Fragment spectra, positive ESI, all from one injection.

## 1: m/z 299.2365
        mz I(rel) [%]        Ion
  299.2355         94 C21H31O+ precursor
  281.2259        100  C21H29+
  255.2102         55  C19H27+
  253.1947          8  C19H25+
  199.1481         10  C15H19+
  185.1323          9  C14H17+
  175.1476          8  C13H19+
  173.1320         11  C13H17+
  161.1330         18  C12H17+
  159.1167         20  C12H15+
  147.1165         28  C11H15+
  135.1165          9  C10H15+
  133.1009          9  C10H13+
  116.0706         51
   95.0852          9   C7H11+
   85.0647         15   C5H9O+
   85.0283         16
   81.0697         11    C6H9+
What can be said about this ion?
Ion formula C21H31O+; adduct and structure open. Estimated probability 1.00. Observed at 700 s.

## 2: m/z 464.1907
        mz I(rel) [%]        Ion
  464.1915         14 C23H30NO9+ precursor
  288.1590        100 C17H22NO3+
  288.1328          2
  203.0701         31 C12H11O3+
  137.0596          3
Annotation?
Ion formula C23H30NO9+; adduct and structure open. Estimated probability 1.00. Observed at 701 s.

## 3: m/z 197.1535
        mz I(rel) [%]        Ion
  197.1537          7 C12H21O2+ precursor
  179.1431         21 C12H19O+
  179.1071          4
  161.1325         16  C12H17+
  137.1324        100  C10H17+
  137.0959          3
  135.1168          8  C10H15+
  133.1014          6  C10H13+
  123.0804          2
  121.1010          3
  119.0853          8   C9H11+
  109.1016          3
  105.0698          3
   95.0855         17   C7H11+
   93.0698          3
   81.0698         22    C6H9+
   67.0543         10    C5H7+
   57.0701          3
What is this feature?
Ion formula C12H21O2+; adduct and structure open. Estimated probability 1.00. Observed at 702 s.

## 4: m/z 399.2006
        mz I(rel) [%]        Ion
  399.1985         17 C20H31O8+ precursor
  381.1909         16 C20H29O7+
  223.1688        100 C14H23O2+
  223.1310         14
  205.1587         58 C14H21O+
  195.1742         25 C13H23O+
  187.1480         24  C14H19+
  177.1634         15  C13H21+
  163.1481         15  C12H19+
  141.0182         14  C6H5O4+
  139.1117         30  C9H15O+
  121.1011         24   C9H13+
  113.0960         96  C7H13O+
  107.0854         15   C8H11+
   99.0804         41  C6H11O+
   95.0854         17   C7H11+
   85.1012         59   C6H13+
   71.0856         22   C5H11+
Best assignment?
Ion formula C20H31O8+; adduct and structure open. Estimated probability 0.93. Observed at 704 s.

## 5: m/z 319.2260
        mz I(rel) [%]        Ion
  319.2262        100 C20H31O3+ precursor
  301.2159         27 C20H29O2+
  283.2054         35 C20H27O+
  265.1946         19  C20H25+
  255.2104         14  C19H27+
  241.1947          8
  201.1279          6 C14H17O+
  191.1070         17 C12H15O2+
  189.1634          6  C14H21+
  187.1482          4  C14H19+
  161.1323          5  C12H17+
  159.1164          6  C12H15+
  135.1168          3  C10H15+
  125.0598          7  C7H9O2+
  121.1009          4   C9H13+
  113.0597         28
  109.1012          3   C8H13+
   81.0698          4    C6H9+
What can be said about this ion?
Level 3: related to the [M+H-H2O]+ ion of Deoxycholic acid, CC(CCC(=O)O)C1CCC2C3CCC4CC(O)CCC4(C)C3CC(O)C12C, with -C4H8 (-56.0626 Da). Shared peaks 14, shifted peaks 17. That gives C20H31O3+. Treat the relationship as a lead only. Observed at 704 s.

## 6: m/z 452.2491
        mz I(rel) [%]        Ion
  276.1602         11
  276.1282         14
  275.1230          5
  259.1881          6
  241.1788         19 C14H25O3+
  223.1689        100 C14H23O2+
  222.9023          5
  205.1583         12 C14H21O+
  187.1476          9  C14H19+
  162.1295          5
  141.0186          5  C6H5O4+
  139.1116         19  C9H15O+
  125.1675          4
  119.9504          5
  113.0961         24  C7H13O+
   99.0803         11  C6H11O+
   95.0855          4   C7H11+
   92.0785          6
Annotation?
Ion C20H38NO10+, likely [M+NH4]+ of C20H34O10; structure open. Estimated probability 0.95. Observed at 705 s.

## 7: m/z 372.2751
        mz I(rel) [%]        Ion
  372.2751        100 C20H38NO5+ precursor
  295.1906          5 C17H27O4+
  196.0970          3 C10H14NO3+
  195.1365          3
  193.1591          6 C13H21O+
  193.1227          3 C12H17O2+
  175.1482          3  C13H19+
  151.1484          6  C11H19+
  149.1325          4  C11H17+
  144.1017          2 C7H14NO2+
  138.0220          2
  109.1012          3   C8H13+
   95.0856          7   C7H11+
   85.0283         48  C4H5O2+
   81.0699          3    C6H9+
   76.9783          2
   67.0545          2    C5H7+
   60.0810         14  C3H10N+
Which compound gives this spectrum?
Level 3: CAR 13:1;O | C20H37NO5 | [M+H]+. The places of the oxygens and of any double bond are not determined. Observed at 705 s.

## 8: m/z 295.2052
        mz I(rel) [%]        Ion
  295.2054        100 C21H27O+ precursor
  277.1945         15  C21H25+
  267.2104          5  C20H27+
  253.1955          4  C19H25+
  251.1793          7  C19H23+
  241.1590          3 C17H21O+
  239.1427          3 C17H19O+
  237.1644          3  C18H21+
  213.1271          8 C15H17O+
  187.1117          4 C13H15O+
  185.0961          6 C13H13O+
  183.1166          3  C14H15+
  171.1167          4  C13H15+
  169.1012          4  C13H13+
  157.1012          5  C12H13+
  149.0961          3 C10H13O+
  105.0699          3    C8H9+
   95.0856          4   C7H11+
Identity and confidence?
Ion formula C21H27O+; adduct and structure open. Class: Steroids and steroid derivatives. Estimated probability 0.97. Observed at 706 s.

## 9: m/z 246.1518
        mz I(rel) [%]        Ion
  246.1543         20 C12H24NO2S+ precursor
  229.1253         38 C12H21O2S+
  228.1060          7
  205.1598          7
  201.0942         24 C10H17O2S+
  183.0844         12 C10H15OS+
  171.0634         19
  169.1223         10 C10H17O2+
  166.0947         13
  155.0889          6  C9H15S+
  151.1117         37 C10H15O+
  145.0320          8 C6H9O2S+
  141.0735         17  C8H13S+
  133.1012         61  C10H13+
  123.1168         13   C9H15+
  109.1012        100   C8H13+
  107.0856         19   C8H11+
   92.0802          6
Identity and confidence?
Ion formula C12H24NO2S+; adduct and structure open. Estimated probability 0.97. Observed at 706 s.

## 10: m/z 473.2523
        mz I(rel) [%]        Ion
  473.2544          9 C27H37O7+ precursor
  455.2431          8 C27H35O6+
  315.2319         11 C21H31O2+
  315.1468          4
  297.2214        100 C21H29O+
  279.2104         32  C21H27+
  255.2104          6  C19H27+
  253.1947          5  C19H25+
  239.1786          3
  201.1272          9 C14H17O+
  187.1119          3
  161.1323          5  C12H17+
  159.1167          7  C12H15+
  151.1119          3
  147.1168          8  C11H15+
  145.1012          5  C11H13+
  135.1170          5  C10H15+
  133.1014          4
Identity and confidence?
Best ion formula, uncertain: C27H37O7+. Class: Steroids and steroid derivatives. Estimated probability 0.76. Observed at 707 s.

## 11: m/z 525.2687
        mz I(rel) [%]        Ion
  489.2475          3
  415.2452          2
  349.2367         19 C21H33O4+
  349.1975          5
  331.2263         51 C21H31O3+
  319.2266         34 C20H31O3+
  313.2158         41 C21H29O2+
  301.2159        100 C20H29O2+
  295.2054         32 C21H27O+
  285.2213          3
  283.2054         10 C20H27O+
  277.1945          5  C21H25+
  271.2057          5 C19H27O+
  267.2106          3
  265.1942          2
  253.1947         10  C19H25+
  141.0181          6  C6H5O4+
Best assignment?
Best ion formula, uncertain: C27H41O10+. Estimated probability 0.65. Observed at 707 s.

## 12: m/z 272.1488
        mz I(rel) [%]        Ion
  272.1490         56 C13H22NO5+ precursor
  254.1980          3
  254.1392          2 C13H20NO4+
  226.1430          4 C12H20NO3+
  148.0603        100 C5H10NO4+
  130.0498         55 C5H8NO3+
  125.0960         22  C8H13O+
  107.0854          3   C8H11+
  102.0549         16 C4H8NO2+
   97.1011         20   C7H13+
   84.0444         10  C4H6NO+
   83.0854          4   C6H11+
   81.0697          2    C6H9+
   67.0543          3    C5H7+
   55.0545          7    C4H7+
Identity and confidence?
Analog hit: 3-hydroxylauroyl glutamic acid | CCCCCCCCCC(O)CC(=O)NC(CCC(=O)O)C(=O)O | [M+H-H2O]+ | delta -56.0626 | -C4H8. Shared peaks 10, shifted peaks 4. Ion formula C13H22NO5+. Treat the relationship as a lead only. Observed at 708 s.

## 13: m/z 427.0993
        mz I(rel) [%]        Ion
  427.0988         23 C20H20NaO9+ precursor
  315.1671         14
  269.0777          2
  251.1611         16
  251.1230          9
  251.0677        100 C14H12NaO3+
  251.0407          3
  233.1533          2
  199.0212         17 C6H8NaO6+
  181.0101          3
Annotation?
Ion C20H20NaO9+, likely [M+Na]+ of C20H20O9; structure open. Estimated probability 0.97. Observed at 709 s.
Candidates for C20H20O9 [M+Na]+, with the chance of each: Resveratrol-3-O-glucuronide, O=C(O)C1OC(Oc2cc(O)cc(C=Cc3ccc(O)cc3)c2)C(O)C(O)C1O (0.25); Resveratrol 4'-O-glucuronide, O=C(O)C1OC(Oc2ccc(C=Cc3cc(O)cc(O)c3)cc2)C(O)C(O)C1O (0.23); O=C(c1ccccc1)C(O)c1ccccc1OC1OC(C(=O)O)C(O)C(O)C1O (0.03); something else (0.49)

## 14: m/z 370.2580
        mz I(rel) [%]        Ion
  370.2587        100 C20H36NO5+ precursor
  227.1638          3 C13H23O3+
  209.1532          7 C13H21O2+
  207.1381          4 C13H19O2+
  194.1173          9 C11H16NO2+
  191.1430          4 C13H19O+
  181.1586          3 C12H21O+
  173.1326          4  C13H17+
  163.1481         17  C12H19+
  149.1326          4  C11H17+
  133.1011          8  C10H13+
  107.0855          3   C8H11+
   99.0802          4  C6H11O+
   95.0855          3   C7H11+
   85.0647          6   C5H9O+
   85.0283         14  C4H5O2+
   81.0698          8    C6H9+
   60.0810          9  C3H10N+
Annotation?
CAR 13:2;O, C20H35NO5, [M+H]+; acylcarnitine by its class-specific fragments. Only the carbons, unsaturation and extra oxygens of the chain are known. Observed at 709 s.

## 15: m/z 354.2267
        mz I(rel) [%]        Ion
  354.2273        100 C19H32NO5+ precursor
  295.1529          4 C16H23O5+
  213.0754         18 C10H13O5+
  193.1227          9 C12H17O2+
  151.1116         11 C10H15O+
  145.0495          2  C6H9O4+
  144.1021          3 C7H14NO2+
  133.1012         11  C10H13+
  129.0545          3  C6H9O3+
  109.0648          2   C7H9O+
  107.0855          4   C8H11+
  105.0698          2    C8H9+
   91.0540          5    C7H7+
   85.0283         15  C4H5O2+
   81.0698          7    C6H9+
   71.0491          7   C4H7O+
   67.0542          2    C5H7+
   60.0810         11  C3H10N+
What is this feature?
[M+H]+ of CAR 12:3;O, C19H31NO5 (rule-based lipid annotation). The places of the oxygens and of any double bond are not determined. Observed at 709 s.

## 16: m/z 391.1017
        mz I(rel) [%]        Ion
  215.0701        100 C13H11O3+
  185.0961         45 C13H13O+
  149.0235          4  C8H5O3+
  137.0231         10  C7H5O3+
  105.0333          2
Annotation?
Ion formula C19H19O9+; adduct and structure open. Estimated probability 1.00. Observed at 710 s.

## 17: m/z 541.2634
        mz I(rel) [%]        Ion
  365.2701          4
  365.2283         13
  365.1001         14
  347.2213        100 C21H31O4+
  329.2109         77 C21H29O3+
  317.2091          7
  311.1999         23 C21H27O2+
  299.2005          9 C20H27O2+
  293.1896          6 C21H25O+
  283.2039          4
  281.1896          3
  271.2051          6 C19H27O+
  269.1899          6 C19H25O+
  243.1728          3
  225.1639          3
  149.1320          4
  141.0181          5  C6H5O4+
   92.0777          3
What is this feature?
Ion C27H41O11+, likely [M+H]+ of C27H40O11; structure open. Class: Steroids and steroid derivatives. Estimated probability 0.96. Observed at 711 s.
Candidates for C27H40O11 [M+H]+, with the chance of each: CC12CCC(OC3OC(C(=O)O)C(O)C(O)C3O)CC1CCC1C2C(=O)CC2(C)C1CCC2(O)C(=O)CO (0.44); CC12CCC(O)CC1CCC1C2C(=O)CC2(C)C1CCC2(O)C(=O)COC1OC(C(=O)O)C(O)C(O)C1O (0.16); something else (0.40)

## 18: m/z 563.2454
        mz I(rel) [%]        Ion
  563.2460         30 C27H40NaO11+ precursor
  405.2256          3
  387.2137        100 C21H32NaO5+
  199.0212         21 C6H8NaO6+
  181.0105          2
Identity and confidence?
Ion C27H40NaO11+, likely [M+Na]+ of C27H40O11; structure open. Estimated probability 0.98. Observed at 711 s.
Candidates for C27H40O11 [M+Na]+, with the chance of each: Tetrahydroaldosterone-3-glucuronide, CC12CCC(OC3OC(C(=O)O)C(O)C(O)C3O)CC1CCC1C2C2CC3(C(O)O2)C(C(=O)CO)CCC13 (0.17); CC12CCC(O)CC1CCC1C2C(=O)CC2(C)C1CCC2(O)C(=O)COC1OC(C(=O)O)C(O)C(O)C1O (0.12); something else (0.71)

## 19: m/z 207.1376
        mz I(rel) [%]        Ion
  207.1375        100 C13H19O2+ precursor
  189.1273         62 C13H17O+
  189.0911         19
  171.1168         23  C13H15+
  165.0911         22 C10H13O2+
  165.0546         58
  161.1326         36  C12H17+
  161.0957         23 C11H13O+
  147.1167         39  C11H15+
  147.0802         24 C10H11O+
  143.0853         10  C11H11+
  133.1009         11  C10H13+
  123.0800         11  C8H11O+
  123.0440         19  C7H7O2+
  119.0852         15   C9H11+
  109.0647         10   C7H9O+
  105.0697         11    C8H9+
   93.0697         11    C7H9+
Annotation?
Ion formula C13H19O2+; adduct and structure open. Estimated probability 1.00. Observed at 713 s.

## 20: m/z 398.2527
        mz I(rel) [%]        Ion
  398.2537        100 C21H36NO6+ precursor
  370.2710          2
  321.1697          4 C18H25O5+
  230.2748          2
  219.1380         11 C14H19O2+
  201.1269         11 C14H17O+
  183.1172          2  C14H15+
  173.1324          4  C13H17+
  159.1166          5  C12H15+
  144.1020          4 C7H14NO2+
  135.0804         17  C9H11O+
  121.0647         11   C8H9O+
  121.0574          2
  111.0806          4  C7H11O+
   93.0697          2    C7H9+
   92.0786          2
   85.0284         21  C4H5O2+
   60.0810         11  C3H10N+
Annotation?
[M+H]+ of CAR 14:3;O2, C21H35NO6 (rule-based lipid annotation). The places of the oxygens and of any double bond are not determined. Observed at 713 s.

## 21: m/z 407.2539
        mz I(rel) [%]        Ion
  407.2531        100 C22H35N2O5+ precursor
  389.2420         26 C22H33N2O4+
  377.2428         26 C21H33N2O4+
  371.2318         12 C22H31N2O3+
  359.2321          7 C21H31N2O3+
  354.2058         15 C22H28NO3+
  347.2220         13 C21H31O4+
  336.1967          8 C22H26NO2+
  329.2106         32 C21H29O3+
  311.1999         37 C21H27O2+
  299.1988         10
  293.1895         17 C21H25O+
  281.1896          8 C20H25O+
  275.1790         10  C21H23+
  251.1782          8
  231.1368         23
  231.0983         11 C9H15N2O5+
   61.0398         13
What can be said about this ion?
Ion C22H35N2O5+, likely [M+H]+ of C22H34N2O5; structure open. Class: Steroids and steroid derivatives. Estimated probability 0.92. Observed at 713 s.

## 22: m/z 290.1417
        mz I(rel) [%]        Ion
  290.1419         24 C13H24NO4S+ precursor
  273.1147          8 C13H21O4S+
  272.1312         32 C13H22NO3S+
  244.1363         39 C12H22NO2S+
  201.0944          8 C10H17O2S+
  169.1221         20 C10H17O2+
  155.0887         14  C9H15S+
  151.1117         15 C10H15O+
  137.1324          7  C10H17+
  133.1011          7  C10H13+
  132.0114          8 C4H6NO2S+
  123.1167        100   C9H15+
   94.0321         59 C2H8NOS+
   88.0392         10 C3H6NO2+
   81.0698         47    C6H9+
   77.0055         40  C2H5OS+
   69.0699          7    C5H9+
   67.0543         20    C5H7+
Best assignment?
Ion C13H24NO4S+, likely [M+H]+ of C13H23NO4S; structure open. Class: Carboxylic acids and derivatives. Estimated probability 0.80. Observed at 714 s.

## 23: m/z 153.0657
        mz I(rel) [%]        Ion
  153.0656        100 C7H9N2O2+ precursor
  136.0389          3 C7H6NO2+
  135.1168          6
  135.0807          3
  125.0597          2
  111.9681          3
  111.0441          3  C6H7O2+
  110.0598          3  C6H8NO+
  109.1010          2
  107.0854          7
  107.0490          2
   97.0648         30   C6H9O+
   93.0699          9
   83.0490          9   C5H7O+
   81.0698          3    C6H9+
   79.0542          3    C6H7+
   69.0699          6    C5H9+
   67.0543          3    C5H7+
What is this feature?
Ion C7H9N2O2+, likely [M+H]+ of C7H8N2O2; structure open. Estimated probability 0.94. Observed at 714 s.
Candidates for C7H8N2O2 [M+H]+, with the chance of each: N1-Methyl-2-pyridone-5-carboxamide, Cn1cc(C(N)=O)ccc1=O (0.13); something else (0.87)

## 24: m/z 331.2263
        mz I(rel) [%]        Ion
  331.2267        100 C21H31O3+ precursor
  313.2152         22 C21H29O2+
  313.1179          2
  295.2041         10
  287.2003          2 C19H27O2+
  277.1949          5  C21H25+
  267.2116          2  C20H27+
  255.2123          2
  253.1956          4  C19H25+
  249.1466          5
  159.1161          3  C12H15+
  149.1323          3  C11H17+
  135.1170          3  C10H15+
  121.1009          2   C9H13+
  109.1011          2   C8H13+
  107.0854          2   C8H11+
  101.0599          2  C5H9O2+
   95.0855          2   C7H11+
Identity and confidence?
Ion formula C21H31O3+; adduct and structure open. Estimated probability 0.99. Observed at 715 s.
Candidates for C21H30O3 [M+H]+, with the chance of each: CC12CCCCC1=CCC1C2C(=O)CC2(C)C(C(=O)CO)CCC12 (0.07); 21-hydroxyprogesterone64-85-7, CC12CCC(=O)C=C1CCC1C2CCC2(C)C(C(=O)CO)CCC12 (0.04); something else (0.89)

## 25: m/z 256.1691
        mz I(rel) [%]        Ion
  167.0854        100  C13H11+
  162.1120          2
  152.0812          3
  144.1023          2
  130.0496         10
  102.0551          4
   85.0284          6
   84.0443          5  C4H6NO+
   67.0543          2
   57.0701          3
What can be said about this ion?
Ion formula C17H22NO+; adduct and structure open. Class: Benzene and substituted derivatives. Estimated probability 0.93. Observed at 716 s.

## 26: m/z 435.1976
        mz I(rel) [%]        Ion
  435.1935         24
  259.1666        100 C15H24NaO2+
  259.1308         23 C14H20NaO3+
  259.0944          9 C13H16NaO4+
  217.0317         41 C6H10NaO7+
  201.1634          5  C15H21+
  199.0213         27 C6H8NaO6+
  159.1170          3
  145.1011         10  C11H13+
  133.1013          4
  131.0857          4  C10H11+
  121.1012          5   C9H13+
  119.0854          4   C9H11+
  107.0853          4
  105.0699          6    C8H9+
   95.0857          3
   93.0698          3
   89.0598          3
Identity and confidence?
Ion C21H32NaO8+, likely [M+Na]+ of C21H32O8; structure open. Estimated probability 0.94. Observed at 720 s.

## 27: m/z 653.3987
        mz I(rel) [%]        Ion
  420.4202          6 C28H54NO+
  414.2997         11 C26H40NO3+
  405.4059          5
  280.1416          6
  228.1496          7
  222.0966          7 C8H16NO6+
  204.8077          6
  204.0866        100 C8H14NO5+
  186.0759         27 C8H12NO4+
  168.0654         16 C8H10NO3+
  138.0550         21 C7H8NO2+
  126.0549         50 C6H8NO2+
   92.0788          6
What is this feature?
Ion C34H57N2O10+, likely [M+H]+ of C34H56N2O10; structure open. Class: Steroids and steroid derivatives. Estimated probability 0.96. Observed at 721 s.
Candidates for C34H56N2O10 [M+H]+, with the chance of each: CC(=O)NC1C(OC2CC3CC(O)CCC3(C)C3CCC4(C)C(C(C)CCC(=O)NCC(=O)O)CCC4C23)OC(CO)C(O)C1O (0.30); CC(=O)NC1C(OC2CCC3(C)C(C2)CC(O)C2C3CCC3(C)C(C(C)CCC(=O)NCC(=O)O)CCC23)OC(CO)C(O)C1O (0.20); something else (0.50)

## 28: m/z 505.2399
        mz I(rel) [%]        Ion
  505.2408         66 C25H38NaO9+ precursor
  389.2664          2
  347.2197         16 C19H32NaO4+
  329.2077         65 C19H30NaO3+
  329.1719         12 C18H26NaO4+
  217.0322          8 C6H10NaO7+
  199.0212        100 C6H8NaO6+
  181.0104          5 C6H6NaO5+
  163.0001          8 C6H4NaO4+
  157.0105          3
Best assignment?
Ion C25H38NaO9+, likely [M+Na]+ of C25H38O9; structure open. Estimated probability 0.94. Observed at 721 s.
Candidates for C25H38O9 [M+Na]+, with the chance of each: 11-beta-hydroxyandrosterone-3-glucuronide, CC12CC(O)C3C(CCC4CC(OC5OC(C(=O)O)C(O)C(O)C5O)CCC43C)C1CCC2=O (0.17); something else (0.83)

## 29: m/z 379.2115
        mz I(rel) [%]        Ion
  379.2106        100 C21H31O6+ precursor
  361.1992          7
  343.1900         31 C21H27O4+
  325.1799         12 C21H25O3+
  297.1845         23 C20H25O2+
  281.2249          7
  279.1738          9 C20H23O+
  269.1901         16 C19H25O+
  268.1823         33 C19H24O+•
  267.1736         21 C19H23O+
  223.1328         10 C13H19O3+
  221.1165          7 C13H17O3+
  203.1434          8 C14H19O+
  203.1063         30 C13H15O2+
  175.1115         95 C12H15O+
  147.1166         28  C11H15+
  141.0184         20  C6H5O4+
  121.0648         84   C8H9O+
What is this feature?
Ion C21H31O6+, likely [M+H]+ of C21H30O6; structure open. Estimated probability 0.80. Observed at 721 s.
Candidates for C21H30O6 [M+H]+, with the chance of each: CC12CCC(=O)C=C1CCC1C2C(O)CC2(C)C1CC(O)C2(O)C(=O)CO (0.15); CC12CCC(=O)C=C1CCC1C2C(O)CC2(C)C(O)(C(=O)CO)CCC12O (0.12); 6-beta-Hydroxycortisol, CC12CCC(=O)C=C1C(O)CC1C2C(O)CC2(C)C1CCC2(O)C(=O)CO (0.10); CC12CCC(=O)C=C1CCC1C2C(O)CC2(C)C1CC(O)C2C(O)C(=O)O (0.04); CC12CCC(=O)C=C1CCC1C2C(O)CC2(C)C1CCC2(O)C(=O)C(O)O (0.03); something else (0.56)

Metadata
Organism: Homo sapiens
Preparation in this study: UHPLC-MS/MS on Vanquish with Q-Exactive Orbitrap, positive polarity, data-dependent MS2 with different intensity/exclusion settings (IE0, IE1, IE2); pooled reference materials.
Run details: material: urine; method: LC-MS/MS positive, data-dependent MS2 setting IE1; treatment: smokers
Dataset: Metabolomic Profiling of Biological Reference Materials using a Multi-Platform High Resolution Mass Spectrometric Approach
